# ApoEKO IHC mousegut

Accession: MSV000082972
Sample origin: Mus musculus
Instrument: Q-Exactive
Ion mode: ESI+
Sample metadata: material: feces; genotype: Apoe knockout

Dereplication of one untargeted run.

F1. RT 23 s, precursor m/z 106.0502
56.965 15
60.045 100 C2H6NO+ (CH2O2 lost)
61.048 3
63.007 2
79.018 11
84.015 5
84.081 4
88.023 6
88.039 16 C3H6NO2+ (H2O lost)
106.050 5 C3H8NO3+ precursor
Identity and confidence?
The ion is C3H8NO3+. Class: Carboxylic acids and derivatives. May be an in-source fragment. Confidence 1.00.

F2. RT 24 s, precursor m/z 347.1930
70.066 11 C4H8N+
72.081 50 C4H10N+
74.060 19 C3H8NO+
84.045 12 C4H6NO+
84.081 20 C5H10N+
86.097 100 C5H12N+
101.071 16 C4H9N2O+
102.055 9 C4H8NO2+
106.050 10 C3H8NO3+
129.103 15 C6H13N2O+
130.050 11 C5H8NO3+
130.087 15 C6H12NO2+
132.102 11 C6H14NO2+
133.061 24 C4H9N2O3+
147.077 13 C5H11N2O3+
147.113 14 C6H15N2O2+
173.129 29 C8H17N2O2+
187.145 84 C9H19N2O2+
201.124 14 C9H17N2O3+
215.139 35 C10H19N2O3+
235.093 10 C8H15N2O6+
254.055 11
Annotation?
C14H27N4O6+; most likely C14H26N4O6 as [M+H]+. No structure assigned. Confidence 0.99.

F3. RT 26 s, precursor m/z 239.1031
58.066 4
70.065 4 C4H8N+
72.081 7 C4H10N+
84.081 10 C5H10N+
86.097 10 C5H12N+
101.060 8
114.067 5
119.050 6 C8H7O+
123.044 6 C7H7O2+
130.087 4 C6H12NO2+
136.076 100 C8H10NO+
137.080 9
140.035 39 C6H6NO3+ (C5H9NO lost)
147.045 5 C9H7O2+ (C2H8N2O2 lost)
165.055 34 C9H9O3+ (C2H6N2O lost)
182.082 41 C9H12NO3+ (C2H3NO lost)
183.085 4
193.098 22 C10H13N2O2+ (CH2O2 lost)
200.078 5
218.088 9
224.091 4
239.103 9 C11H15N2O4+ precursor
Best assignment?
Level 3: C11H14N2O4 | [M+H]+ | Gly-Tyr or isomer | OC(=O)C(Cc1ccc(O)cc1)NC(=O)CN

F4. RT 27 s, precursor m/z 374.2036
70.065 6 C4H8N+
72.081 12 C4H10N+
84.045 6 C4H6NO+
84.081 16 C5H10N+
86.097 100 C5H12N+
87.055 7 C3H7N2O+
87.100 5
129.103 15 C6H13N2O+
130.050 6 C5H8NO3+
130.087 15 C6H12NO2+
147.077 8 C5H11N2O3+
147.113 24 C6H15N2O2+
156.029 6 C6H6NO4+
157.134 15 C8H17N2O+
173.056 10 C6H9N2O4+
185.129 5 C9H17N2O2+
190.083 11 C6H12N3O4+
199.181 11 C11H23N2O+
201.124 7 C9H17N2O3+
215.139 8 C10H19N2O3+
243.134 5 C11H19N2O4+
245.077 5 C9H13N2O6+
Which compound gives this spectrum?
C15H28N5O6+; most likely C15H27N5O6 as [M+H]+. No structure assigned. Confidence 0.98.

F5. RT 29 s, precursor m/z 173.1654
60.056 5
70.065 7 C4H8N+
71.049 3
72.081 5 C4H10N+
86.097 100 C5H12N+ (C4H9NO lost)
87.100 6
100.076 4 C5H10NO+ (C4H11N lost)
103.123 3
116.071 6
128.071 3
132.102 14
156.139 18 C9H18NO+ (NH3 lost)
158.093 2
173.165 19 C9H21N2O+ precursor
Annotation?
C9H21N2O+; most likely C9H20N2O as [M+H]+. No structure assigned. Confidence 0.98.

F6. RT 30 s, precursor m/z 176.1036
60.056 23
70.066 94 C4H8N+
71.069 8
72.081 10
84.081 7
86.060 4 C4H8NO+ (C2H6N2O2 lost)
87.044 9
98.060 10
113.071 70 C5H9N2O+ (CH5NO2 lost)
114.055 15 C5H8NO2+ (CH6N2O lost)
114.075 4
115.087 23 C5H11N2O+ (CH3NO2 lost)
116.071 39 C5H10NO2+ (CH4N2O lost)
117.074 5
120.081 4
129.103 4
130.087 6
130.098 8 C5H12N3O+ (CH2O2 lost)
140.071 4
158.093 5
159.077 100 C6H11N2O3+ (NH3 lost)
160.076 50
What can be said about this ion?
Tentative: Citrulline (C6H13N3O3, [M+H]+), NC(=O)NCCCC(N)C(=O)O, or a close isomer.

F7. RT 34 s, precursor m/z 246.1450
69.070 7 C5H9+
70.066 34 C4H8N+
72.081 42 C4H10N+
84.045 10 C4H6NO+
84.081 19 C5H10N+
86.097 100 C5H12N+
87.055 12 C3H7N2O+
104.053 10
116.071 17 C5H10NO2+
118.087 9 C5H12NO2+
120.081 9 C8H10N+
129.103 10 C6H13N2O+
132.102 7 C6H14NO2+
141.103 12 C7H13N2O+
143.118 80 C7H15N2O+
166.087 20 C9H12NO2+ (CH8N2O2 lost)
171.113 13 C8H15N2O2+ (C2H5NO2 lost)
183.114 8 C9H15N2O2+ (CH5NO2 lost)
187.108 10 C8H15N2O3+ (C2H5NO lost)
200.129 18
212.092 17
229.119 9 C10H17N2O4+ (NH3 lost)
Which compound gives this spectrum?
C10H20N3O4+; most likely C10H19N3O4 as [M+H]+. No structure assigned. Confidence 0.99.
Ranked candidates for C10H19N3O4 [M+H]+: 10% Gly-Leu-Gly, CC(C)CC(NC(=O)CN)C(=O)NCC(=O)O | 6% Gly-Ile-Gly, CCC(C)C(NC(=O)CN)C(=O)NCC(=O)O | 84% something else

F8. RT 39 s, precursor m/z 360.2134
70.066 6 C4H8N+
72.081 35 C4H10N+
74.060 2
84.045 3 C4H6NO+
84.081 5 C5H10N+
86.097 100 C5H12N+
87.100 6
102.055 3 C4H8NO2+
110.072 7 C5H8N3+
114.067 3
116.071 2 C5H10NO2+
129.103 4 C6H13N2O+
130.050 8 C5H8NO3+
130.087 3 C6H12NO2+
147.077 10 C5H11N2O3+
148.061 10 C5H10NO4+
185.166 51 C10H21N2O+
186.169 7
213.160 18
215.139 4 C10H19N2O3+
247.129 5 C10H19N2O5+
261.145 2 C11H21N2O5+ (C5H9NO lost)
What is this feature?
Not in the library, but it fragments like Leu-Glu (CC(C)CC(N)C(=O)NC(CCC(=O)O)C(=O)O) offset by +99.0684 = +C5H9NO. Likely C16H29N3O6, observed as [M+H]+. The scaffold is a hypothesis.

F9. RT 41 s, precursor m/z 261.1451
70.065 8 C4H8N+
72.081 9 C4H10N+
83.061 18 C4H7N2+
84.045 52 C4H6NO+
84.081 11 C5H10N+
86.097 100 C5H12N+
87.100 9
101.071 11 C4H9N2O+
102.055 12 C4H8NO2+
114.067 10
120.081 7 C8H10N+
129.066 12 C5H9N2O2+
132.102 63 C6H14NO2+
133.106 7
143.118 19 C7H15N2O+
197.129 62 C10H17N2O2+ (CH2O2 + H2O lost)
198.133 10
204.090 12
242.150 34
243.134 41 C11H19N2O4+ (H2O lost)
243.154 10
244.138 8
Annotation?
C11H21N2O5+; most likely C11H20N2O5 as [M+H]+. No structure assigned. Confidence 0.96.
Ranked candidates for C11H20N2O5 [M+H]+: 43% glutamylisoleucine, CCC(C)C(NC(=O)C(N)CCC(=O)O)C(=O)O | 3% Glu-Leu, CC(C)CC(NC(=O)C(N)CCC(=O)O)C(=O)O | 3% gamma-Glu-Ile, CCC(C)C(NC(=O)CCC(N)C(=O)O)C(=O)O | 51% something else

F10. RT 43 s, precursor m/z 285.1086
70.065 100 C4H8N+
72.081 61 C4H10N+
84.081 77 C5H10N+
86.097 69 C5H12N+
110.072 26
114.067 18
116.071 96 C5H10NO2+
130.087 31 C6H12NO2+
136.076 23 C8H10NO+
143.118 41
173.093 22 C7H13N2O3+
180.066 43 C9H10NO3+
182.082 38 C9H12NO3+
184.043 23
188.071 49 C11H10NO2+ (CH7NO4 lost)
207.077 23 C10H11N2O3+ (C2H6O3 lost)
208.061 91 C10H10NO4+ (C2H7NO2 lost)
222.077 32 C11H12NO4+ (CH5NO2 lost)
225.087 35 C10H13N2O4+ (C2H4O2 lost)
232.061 36 C12H10NO4+ (2 H2O + NH3 lost)
249.087 19 C12H13N2O4+ (2 H2O lost)
250.071 75 C12H12NO5+ (H2O + NH3 lost)
What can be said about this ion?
The ion is C12H17N2O6+. Confidence 0.99.

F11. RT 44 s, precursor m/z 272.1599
70.066 38 C4H8N+
72.081 36 C4H10N+
84.045 7 C4H6NO+
84.081 20 C5H10N+
86.097 100 C5H12N+
98.060 5 C5H8NO+
114.067 5 C4H8N3O+
114.092 7 C6H12NO+
116.071 64 C5H10NO2+
128.107 15 C7H14NO+
129.103 33 C6H13N2O+
130.087 8 C6H12NO2+
143.118 16 C7H15N2O+
147.113 6 C6H15N2O2+
153.066 8 C7H9N2O2+
157.043 8
157.134 16 C8H17N2O+
171.077 13 C7H11N2O3+
175.119 21
185.129 6 C9H17N2O2+ (C3H5NO2 lost)
231.171 7
272.161 16 C12H22N3O4+ precursor
Best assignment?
C12H22N3O4+; most likely C12H21N3O4 as [M+H]+. No structure assigned. Confidence 0.94.
Ranked candidates for C12H21N3O4 [M+H]+: 28% Gly-Val-Pro, CC(C)C(NC(=O)CN)C(=O)N1CCCC1C(=O)O | 72% something else

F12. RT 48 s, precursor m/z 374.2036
70.065 23 C4H8N+
72.081 37 C4H10N+
84.045 24 C4H6NO+
84.081 19 C5H10N+
86.097 100 C5H12N+
87.055 9 C3H7N2O+
101.071 8 C4H9N2O+
102.055 9 C4H8NO2+
110.072 18 C5H8N3+
114.067 34 C4H8N3O+
116.071 8
129.103 8 C6H13N2O+
130.087 10 C6H12NO2+
132.102 16 C6H14NO2+
143.118 9 C7H15N2O+
147.077 8 C5H11N2O3+
147.113 9 C6H15N2O2+
201.124 9 C9H17N2O3+
209.104 11 C9H13N4O2+
226.083 15 C9H12N3O4+
244.093 9 C9H14N3O5+
356.193 11 C15H26N5O5+ (H2O lost)
What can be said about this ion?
C15H28N5O6+; most likely C15H27N5O6 as [M+H]+. No structure assigned. Confidence 0.96.

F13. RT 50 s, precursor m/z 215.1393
70.066 55 C4H8N+
72.081 100 C4H10N+
84.045 8 C4H6NO+
84.081 35 C5H10N+
86.097 32 C5H12N+
96.045 15 C5H6NO+
104.034 9 C3H6NO3+
110.072 8
114.067 22
116.071 60 C5H10NO2+ (C5H9NO lost)
121.065 64 C8H9O+ (C2H10N2O2 lost)
129.103 13 C6H13N2O+ (C4H6O2 lost)
130.087 12 C6H12NO2+ (C4H7NO lost)
142.050 10 C6H8NO3+ (C4H11N lost)
151.076 13 C9H11O2+ (CH8N2O lost)
155.071 17 C8H11O3+ (C2H8N2 lost)
156.090 10
170.082 14 C8H12NO3+ (C2H7N lost)
189.070 29
198.077 13
198.113 14 C10H16NO3+ (NH3 lost)
215.139 22 C10H19N2O3+ precursor
Best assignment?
C10H19N2O3+; most likely C10H18N2O3 as [M+H]+. No structure assigned. Class: Carboxylic acids and derivatives. Confidence 0.96.

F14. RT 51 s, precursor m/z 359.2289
70.066 7 C4H8N+
72.081 54 C4H10N+
84.081 17 C5H10N+
86.097 100 C5H12N+
87.100 4
114.067 6 C4H8N3O+
116.071 3
129.103 21 C6H13N2O+
130.050 6 C5H8NO3+
130.087 4
133.061 9 C4H9N2O3+
143.118 5 C7H15N2O+
147.077 6 C5H11N2O3+
148.061 12 C5H10NO4+
171.113 4 C8H15N2O2+
185.166 47 C10H21N2O+
186.169 3
189.124 5 C8H17N2O3+
199.181 16 C11H23N2O+
213.160 20 C11H21N2O2+
227.176 6 C12H23N2O2+
261.145 6 C11H21N2O5+ (C5H10N2 lost)
Best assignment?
C16H31N4O5+; most likely C16H30N4O5 as [M+H]+. No structure assigned. Confidence 0.98.

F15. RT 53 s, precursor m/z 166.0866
84.960 54
102.970 10
103.054 3
107.049 2
120.081 100 C8H10N+ (CH2O2 lost)
120.981 3
121.084 10
125.987 3
131.050 3
140.035 2
143.997 3
166.087 3 C9H12NO2+ precursor
What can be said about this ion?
The ion is C9H12NO2+. May be an in-source fragment. Confidence 1.00.

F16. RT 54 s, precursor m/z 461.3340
55.055 3
70.066 8 C4H8N+
72.081 100 C4H10N+
73.085 4
74.060 4 C3H8NO+
84.045 3
84.081 4 C5H10N+
86.097 49 C5H12N+
87.100 4
110.072 4
116.071 8 C5H10NO2+
129.103 3
130.087 2
132.102 11 C6H14NO2+
148.061 2
173.129 2
185.166 9 C10H21N2O+
229.155 4
230.159 2
231.099 2
231.171 58 C11H23N2O3+
232.174 7
Annotation?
The ion is C22H45N4O6+. Confidence 0.98.

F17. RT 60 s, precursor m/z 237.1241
70.066 2
72.081 4
84.081 3
86.097 4 C5H12N+
120.081 91 C8H10N+
121.085 8
131.050 2
132.081 3
142.050 3
148.076 3
149.060 3
159.065 5
166.087 100 C9H12NO2+ (C3H5NO lost)
167.090 9
191.119 5 C11H15N2O+ (CH2O2 lost)
192.066 33 C10H10NO3+ (C2H7N lost)
192.103 5 C11H14NO2+ (CH3NO lost)
193.070 2
221.129 2
237.124 6 C12H17N2O3+ precursor
Annotation?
The ion is C12H17N2O3+. Class: Carboxylic acids and derivatives. Confidence 1.00.
Ranked candidates for C12H16N2O3 [M+H]+: 29% Ala-phe, CC(N)C(=O)NC(Cc1ccccc1)C(=O)O | 8% 2-(ethylcarbamoylamino)-3-phenylpropanoic acid, CCNC(=O)NC(Cc1ccccc1)C(=O)O | 3% beta-Ala-Phe, NCCC(=O)NC(Cc1ccccc1)C(=O)O | 60% something else

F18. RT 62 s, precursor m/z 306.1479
55.055 6 C4H7+
56.050 7 C3H6N+
70.066 13 C4H8N+
72.081 100 C4H10N+
74.060 6 C3H8NO+
84.081 15 C5H10N+
86.097 20 C5H12N+
100.076 10 C5H10NO+
102.055 6 C4H8NO2+
104.053 22 C4H10NS+
110.072 8 C5H8N3+
120.081 6 C8H10N+
129.103 81 C6H13N2O+
130.106 6
133.032 15 C5H9O2S+
146.082 7 C6H12NO3+
150.059 56 C5H12NO2S+
157.097 19 C7H13N2O2+
159.077 5 C6H11N2O3+
188.071 5
207.080 17 C7H15N2O3S+ (C5H9NO lost)
261.055 11
What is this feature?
C12H24N3O4S+; most likely C12H23N3O4S as [M+H]+. No structure assigned. Confidence 0.97.
Ranked candidates for C12H23N3O4S [M+H]+: 23% Val-Gly-Met, CSCCC(NC(=O)CNC(=O)C(N)C(C)C)C(=O)O | 10% Gly-Val-Met, CSCCC(NC(=O)C(NC(=O)CN)C(C)C)C(=O)O | 67% something else

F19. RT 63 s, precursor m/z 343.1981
70.066 100 C4H8N+
72.081 60 C4H10N+
84.045 7 C4H6NO+
84.081 24 C5H10N+
86.097 64 C5H12N+
87.055 8 C3H7N2O+
110.072 13 C5H8N3+
114.067 7 C4H8N3O+
116.071 35 C5H10NO2+
129.103 15 C6H13N2O+
130.087 49 C6H12NO2+
136.076 83 C8H10NO+
147.113 8 C6H15N2O2+
183.114 7 C9H15N2O2+
229.155 29 C11H21N2O3+
231.099 7 C9H15N2O5+
239.139 15 C12H19N2O3+
267.134 16 C13H19N2O4+ (C2H8N2O lost)
309.145 27
310.148 7
326.171 11 C15H24N3O5+ (NH3 lost)
343.199 7 C15H27N4O5+ precursor
What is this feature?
C15H27N4O5+; most likely C15H26N4O5 as [M+H]+. No structure assigned. Confidence 0.96.

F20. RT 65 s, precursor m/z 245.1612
86.097 8 C5H12N+
114.067 100 C4H8N3O+
115.070 5
132.103 5 C6H14NO2+
146.061 5
188.071 14
203.140 3
245.161 18 C10H21N4O3+ precursor
Annotation?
C10H21N4O3+; most likely C10H20N4O3 as [M+H]+. No structure assigned. Confidence 0.96.
Ranked candidates for C10H20N4O3 [M+H]+: 11% CCC(C)C(NC(=O)CN(C)C(=N)N)C(=O)O | 10% CC(C)CC(NC(=O)CN(C)C(=N)N)C(=O)O | 79% something else
